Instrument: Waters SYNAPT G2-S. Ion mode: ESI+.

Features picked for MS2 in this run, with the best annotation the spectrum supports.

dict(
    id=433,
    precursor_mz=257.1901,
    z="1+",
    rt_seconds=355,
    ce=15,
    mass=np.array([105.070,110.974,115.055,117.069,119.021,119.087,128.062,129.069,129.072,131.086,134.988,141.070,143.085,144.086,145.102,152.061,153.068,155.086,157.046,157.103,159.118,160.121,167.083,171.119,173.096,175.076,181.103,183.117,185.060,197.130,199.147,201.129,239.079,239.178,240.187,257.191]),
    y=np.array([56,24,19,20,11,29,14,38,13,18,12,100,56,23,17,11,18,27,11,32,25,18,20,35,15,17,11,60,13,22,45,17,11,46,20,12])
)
The ion is C18H25O+. Estimated probability 1.00.
Peak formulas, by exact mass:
105.070 = C8H9+
115.055 = C9H7+
117.069 = C9H9+
129.069 = C10H9+
131.086 = C10H11+
141.070 = C11H9+
143.085 = C11H11+
145.102 = C11H13+
155.086 = C12H11+
157.103 = C12H13+
159.118 = C12H15+ (loss of C6H10O)
173.096 = C12H13O+ (loss of C6H12)
183.117 = C14H15+ (loss of C4H10O)
199.147 = C15H19+ (loss of C3H6O)
201.129 = C14H17O+ (loss of C4H8)
239.178 = C18H23+ (loss of H2O)
257.191 = C18H25O+ precursor

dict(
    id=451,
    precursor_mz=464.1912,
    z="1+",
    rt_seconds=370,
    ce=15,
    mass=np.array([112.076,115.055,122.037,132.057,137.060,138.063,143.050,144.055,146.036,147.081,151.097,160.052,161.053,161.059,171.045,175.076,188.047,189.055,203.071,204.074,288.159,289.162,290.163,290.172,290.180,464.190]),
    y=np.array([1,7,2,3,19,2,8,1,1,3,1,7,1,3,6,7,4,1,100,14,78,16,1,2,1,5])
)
C23H30NO9+; most likely C23H29NO9 as [M+H]+. No structure assigned. Estimated probability 0.96.
Peak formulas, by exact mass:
115.055 = C9H7+
137.060 = C8H9O2+
143.050 = C10H7O+
171.045 = C11H7O2+
175.076 = C11H11O2+
203.071 = C12H11O3+
288.159 = C17H22NO3+
464.190 = C23H30NO9+ precursor
Structure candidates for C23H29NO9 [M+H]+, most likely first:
COc1cc(C=CC=CC(=O)N2CCCCC2)ccc1OC1OC(C(=O)O)C(O)C(O)C1O (in silico): 0.21
COc1ccc(C=CC=CC(=O)N2CCCCC2)cc1OC1OC(C(=O)O)C(O)C(O)C1O (in silico): 0.03
something else: 0.76

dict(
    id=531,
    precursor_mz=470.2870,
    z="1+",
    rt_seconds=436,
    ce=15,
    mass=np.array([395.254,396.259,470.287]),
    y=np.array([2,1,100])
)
C26H41NNaO5+; most likely C26H41NO5 as [M+Na]+. No structure assigned. Likely class: Steroids and steroid derivatives. Another ion of the same compound would help confirm this. Estimated probability 0.90.
Peak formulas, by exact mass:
395.254 = C24H36NaO3+ (loss of C2H5NO2)
470.287 = C26H41NNaO5+ precursor

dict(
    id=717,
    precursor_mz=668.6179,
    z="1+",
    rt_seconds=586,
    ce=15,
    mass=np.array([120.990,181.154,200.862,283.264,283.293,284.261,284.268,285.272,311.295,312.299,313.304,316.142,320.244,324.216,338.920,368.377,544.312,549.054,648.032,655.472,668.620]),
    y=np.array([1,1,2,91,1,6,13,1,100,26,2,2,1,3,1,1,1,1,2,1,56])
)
Ion formula probably C41H82NO5+.
Peak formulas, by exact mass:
283.264 = C18H35O2+
284.261 = C17H34NO2+
311.295 = C20H39O2+
668.620 = C41H82NO5+ precursor
